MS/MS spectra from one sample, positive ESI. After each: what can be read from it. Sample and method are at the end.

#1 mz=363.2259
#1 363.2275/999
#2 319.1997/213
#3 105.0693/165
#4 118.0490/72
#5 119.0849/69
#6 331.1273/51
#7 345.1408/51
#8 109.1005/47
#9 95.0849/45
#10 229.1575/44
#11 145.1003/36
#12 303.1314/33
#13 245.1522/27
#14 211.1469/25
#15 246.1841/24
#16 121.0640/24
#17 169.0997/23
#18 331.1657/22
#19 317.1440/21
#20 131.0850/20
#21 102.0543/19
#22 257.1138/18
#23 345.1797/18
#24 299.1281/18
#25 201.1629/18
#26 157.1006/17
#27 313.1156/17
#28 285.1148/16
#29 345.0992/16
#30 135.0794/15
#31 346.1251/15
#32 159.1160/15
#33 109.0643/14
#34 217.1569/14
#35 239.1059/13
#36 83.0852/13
The ion is C20H31N2O4+. (p = 0.92). Retention time: 3.9 min.
Peak formulas, by exact mass: m/z 363.2275 C20H31N2O4+ precursor; m/z 319.1997 C18H27N2O3+; m/z 246.1841 C16H24NO+; m/z 245.1522 C16H21O2+; m/z 229.1575 C16H21O+; m/z 217.1569 C15H21O+; m/z 211.1469 C16H19+; m/z 201.1629 C15H21+; m/z 169.0997 C13H13+; m/z 159.1160 C12H15+; m/z 157.1006 C12H13+; m/z 145.1003 C11H13+; m/z 135.0794 C9H11O+; m/z 131.0850 C10H11+; m/z 121.0640 C8H9O+; m/z 119.0849 C9H11+; m/z 118.0490 C4H8NO3+; m/z 109.1005 C8H13+; m/z 109.0643 C7H9O+; m/z 105.0693 C8H9+; m/z 102.0543 C4H8NO2+; m/z 95.0849 C7H11+; m/z 83.0852 C6H11+

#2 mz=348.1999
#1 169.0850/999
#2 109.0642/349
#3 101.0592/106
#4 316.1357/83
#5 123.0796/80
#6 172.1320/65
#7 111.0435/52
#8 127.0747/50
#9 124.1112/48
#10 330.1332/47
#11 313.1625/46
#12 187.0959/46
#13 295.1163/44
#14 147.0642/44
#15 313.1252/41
The ion is C16H30NO7+. (p = 0.96). Retention time: 3.9 min.
Peak formulas, by exact mass: m/z 313.1625 C16H25O6+; m/z 187.0959 C9H15O4+; m/z 172.1320 C9H18NO2+; m/z 169.0850 C9H13O3+; m/z 147.0642 C6H11O4+; m/z 127.0747 C7H11O2+; m/z 123.0796 C8H11O+; m/z 111.0435 C6H7O2+; m/z 109.0642 C7H9O+; m/z 101.0592 C5H9O2+

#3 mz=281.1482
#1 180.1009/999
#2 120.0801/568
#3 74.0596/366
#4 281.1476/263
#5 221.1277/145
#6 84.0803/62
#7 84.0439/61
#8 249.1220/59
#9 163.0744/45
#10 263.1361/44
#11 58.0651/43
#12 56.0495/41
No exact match. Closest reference: H-Thr-Phe-OH, CC(O)C(N)C(=O)NC(Cc1ccccc1)C(=O)O ([M+H]+ 267.1339), shifted by +14.0157 (+CH2). Ion C14H21N2O4+, neutral C14H20N2O4. The link is tentative. Retention time: 3.9 min.
Peak formulas, by exact mass: m/z 281.1476 C14H21N2O4+ precursor; m/z 249.1220 C13H17N2O3+; m/z 221.1277 C12H17N2O2+; m/z 180.1009 C10H14NO2+; m/z 163.0744 C10H11O2+; m/z 120.0801 C8H10N+; m/z 84.0803 C5H10N+; m/z 84.0439 C4H6NO+; m/z 74.0596 C3H8NO+; m/z 58.0651 C3H8N+; m/z 56.0495 C3H6N+

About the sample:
Source given for the study: environmental samples
Method: laboratory 30
Extract: PPL solid-phase extraction
Material: algae extract 5% in marine DOM
Data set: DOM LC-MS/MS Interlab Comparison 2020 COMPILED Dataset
